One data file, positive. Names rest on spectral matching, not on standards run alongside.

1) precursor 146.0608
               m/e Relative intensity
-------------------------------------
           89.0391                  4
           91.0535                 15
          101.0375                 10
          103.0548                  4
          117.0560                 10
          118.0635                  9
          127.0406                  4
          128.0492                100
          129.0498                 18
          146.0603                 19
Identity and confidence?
Ion formula C9H8NO+; adduct and structure open. Likely class: Isoquinolines and derivatives. Observed at 155 s.
Peak assignments: 91.0535 = C7H7+; 101.0375 = C8H5+; 118.0635 = C8H8N+; 128.0492 = C9H6N+; 146.0603 = precursor

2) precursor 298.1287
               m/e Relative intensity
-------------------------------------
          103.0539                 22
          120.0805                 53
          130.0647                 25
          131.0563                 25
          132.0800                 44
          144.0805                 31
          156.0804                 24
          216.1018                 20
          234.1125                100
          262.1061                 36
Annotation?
C14H20NO6+; most likely C14H19NO6 as [M+H]+. No structure assigned. Likely class: Carboxylic acids and derivatives. Observed at 36 s.
Candidates for C14H19NO6 [M+H]+, with the chance of each: 0.28 O=C(O)C(Cc1ccccc1)NCC1(O)OCC(O)C1O; 0.05 O=CC(NC(Cc1ccccc1)C(=O)O)C(O)C(O)CO (in silico); 0.03 O=C(O)C(Cc1ccccc1)N=CC(O)C(O)C(O)CO (in silico); 0.64 not listed
Peak assignments: 103.0539 = C8H7+; 120.0805 = C8H10N+; 130.0647 = C9H8N+; 132.0800 = C9H10N+; 144.0805 = C10H10N+; 156.0804 = C11H10N+; 216.1018 = C13H14NO2+; 234.1125 = C13H16NO3+; 262.1061 = C14H16NO4+

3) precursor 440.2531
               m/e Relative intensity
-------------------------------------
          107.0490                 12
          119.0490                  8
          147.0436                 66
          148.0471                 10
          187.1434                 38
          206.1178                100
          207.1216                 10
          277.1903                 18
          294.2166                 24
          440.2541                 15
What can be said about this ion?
C25H34N3O4+; most likely C25H33N3O4 as [M+H]+. No structure assigned. Likely class: Cinnamic acids and derivatives. Observed at 193 s.
Candidates for C25H33N3O4 [M+H]+, with the chance of each: 0.13 NCCCCN(CCCNC(=O)CCc1ccc(O)cc1)C(=O)C=Cc1ccc(O)cc1 (in silico); 0.09 O=C(C=Cc1ccc(O)cc1)NCCCCNCCCNC(=O)CCc1ccc(O)cc1 (in silico); 0.78 not listed
Peak assignments: 107.0490 = C7H7O+; 119.0490 = C8H7O+; 147.0436 = C9H7O2+; 187.1434 = C9H19N2O2+; 206.1178 = C12H16NO2+; 277.1903 = C16H25N2O2+; 294.2166 = C16H28N3O2+; 440.2541 = precursor

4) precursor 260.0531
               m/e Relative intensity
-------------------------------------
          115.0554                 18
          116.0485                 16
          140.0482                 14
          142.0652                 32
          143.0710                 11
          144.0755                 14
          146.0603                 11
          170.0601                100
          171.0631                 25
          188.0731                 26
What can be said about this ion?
No confident match or formula. Observed at 88 s.

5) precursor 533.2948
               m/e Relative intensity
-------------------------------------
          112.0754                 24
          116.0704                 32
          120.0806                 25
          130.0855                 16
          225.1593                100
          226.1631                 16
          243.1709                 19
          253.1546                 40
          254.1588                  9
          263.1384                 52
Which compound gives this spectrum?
C27H41N4O7+; most likely C27H40N4O7 as [M+H]+. No structure assigned. Observed at 205 s.
Peak assignments: 112.0754 = C6H10NO+; 116.0704 = C5H10NO2+; 120.0806 = C8H10N+; 130.0855 = C6H12NO2+; 225.1593 = C12H21N2O2+; 243.1709 = C12H23N2O3+; 253.1546 = C13H21N2O3+; 263.1384 = C14H19N2O3+

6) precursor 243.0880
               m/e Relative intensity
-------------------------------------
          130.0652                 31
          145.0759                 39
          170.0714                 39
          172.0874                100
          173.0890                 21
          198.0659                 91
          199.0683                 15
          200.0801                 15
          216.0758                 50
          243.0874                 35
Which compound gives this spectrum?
[M+H]+ of lumichrome (C12H10N4O2); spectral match. Cc1cc2nc3nc(O)nc(O)c3nc2cc1C Stereochemistry is not determined. Compound class: Pteridines and derivatives. Observed at 212 s.
Peak assignments: 130.0652 = C9H8N+; 145.0759 = C9H9N2+; 170.0714 = C10H8N3+; 172.0874 = C10H10N3+; 198.0659 = C11H8N3O+; 200.0801 = C11H10N3O+; 216.0758 = C11H10N3O2+; 243.0874 = precursor

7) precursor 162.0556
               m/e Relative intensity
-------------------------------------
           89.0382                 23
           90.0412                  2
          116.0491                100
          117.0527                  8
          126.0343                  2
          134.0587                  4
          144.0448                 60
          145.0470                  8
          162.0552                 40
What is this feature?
Ion formula C9H8NO2+; adduct and structure open. Observed at 156 s.
Peak assignments: 89.0382 = C7H5+; 116.0491 = C8H6N+; 134.0587 = C8H8NO+; 144.0448 = C9H6NO+; 162.0552 = precursor

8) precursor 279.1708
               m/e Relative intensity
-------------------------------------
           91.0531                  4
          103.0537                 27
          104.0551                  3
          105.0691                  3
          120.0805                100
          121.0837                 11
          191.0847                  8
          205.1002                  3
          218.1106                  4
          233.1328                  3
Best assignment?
Formula C15H22N2O3, ion [M+H]+. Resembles Phenylalanylisoleucine (CCC(C)C(NC(=O)C(N)Cc1ccccc1)C(=O)O) but not peak for peak; possibly an isomer. The spectrum does not separate it from H-Phe-Leu-OH (CC(C)CC(NC(=O)C(N)Cc1ccccc1)C(=O)O). Class: Carboxylic acids and derivatives. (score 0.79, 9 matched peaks). Observed at 165 s.
Peak assignments: 103.0537 = C8H7+; 120.0805 = C8H10N+

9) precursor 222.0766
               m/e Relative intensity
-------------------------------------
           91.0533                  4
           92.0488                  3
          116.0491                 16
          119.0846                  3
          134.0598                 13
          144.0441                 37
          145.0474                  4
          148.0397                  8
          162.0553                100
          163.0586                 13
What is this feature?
C11H12NO4+; most likely C11H11NO4 as [M+H]+. No structure assigned. Likely class: Indoles and derivatives. Observed at 182 s.
Candidates for C11H11NO4 [M+H]+, with the chance of each: 0.22 3,5-dihydroxy-3-(2-oxopropyl)-1H-indol-2-one, CC(=O)CC1(O)C(=O)Nc2ccc(O)cc21; 0.16 Methyl 5-hydroxyoxindole-3-acetate, COC(=O)CC1C(=O)Nc2ccc(O)cc21; 0.03 (7-hydroxy-2-oxo-3,4-dihydro-1H-quinolin-3-yl) acetate, CC(=O)OC1Cc2ccc(O)cc2NC1=O; 0.59 not listed
Peak assignments: 91.0533 = C7H7+; 116.0491 = C8H6N+; 134.0598 = C8H8NO+; 144.0441 = C9H6NO+; 148.0397 = C8H6NO2+; 162.0553 = C9H8NO2+

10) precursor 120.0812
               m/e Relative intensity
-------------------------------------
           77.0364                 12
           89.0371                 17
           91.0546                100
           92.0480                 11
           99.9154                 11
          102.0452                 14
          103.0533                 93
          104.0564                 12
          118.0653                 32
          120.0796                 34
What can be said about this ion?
Ion formula C8H10N+; adduct and structure open. Observed at 34 s.
Peak assignments: 89.0371 = C7H5+; 91.0546 = C7H7+; 92.0480 = C6H6N+; 103.0533 = C8H7+; 120.0796 = precursor

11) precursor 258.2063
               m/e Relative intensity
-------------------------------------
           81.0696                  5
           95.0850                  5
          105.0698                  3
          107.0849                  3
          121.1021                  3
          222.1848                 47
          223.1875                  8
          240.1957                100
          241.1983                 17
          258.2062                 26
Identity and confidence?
C14H28NO3+; most likely C14H27NO3 as [M+H]+. No structure assigned. Observed at 177 s.
Candidates for C14H27NO3 [M+H]+, with the chance of each: 0.21 CC1NC(CCCCCCCC(=O)O)CCC1O; 0.79 not listed
Peak assignments: 81.0696 = C6H9+; 95.0850 = C7H11+; 222.1848 = C14H24NO+; 240.1957 = C14H26NO2+; 258.2062 = precursor

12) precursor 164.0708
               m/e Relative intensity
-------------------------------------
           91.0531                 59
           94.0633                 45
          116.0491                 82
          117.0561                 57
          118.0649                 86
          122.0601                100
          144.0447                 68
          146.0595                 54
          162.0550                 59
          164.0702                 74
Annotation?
Ion formula C9H10NO2+; adduct and structure open. Observed at 168 s.
Peak assignments: 91.0531 = C7H7+; 94.0633 = C6H8N+; 116.0491 = C8H6N+; 118.0649 = C8H8N+; 122.0601 = C7H8NO+; 146.0595 = C9H8NO+; 164.0702 = precursor

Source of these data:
Source: Mus musculus
Mass spectrometer: maXis
Method: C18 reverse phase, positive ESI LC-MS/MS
Treatment: drinking water only (control)
Treatment stage: Treatment
Material: feces
Time: day of treatment: d5
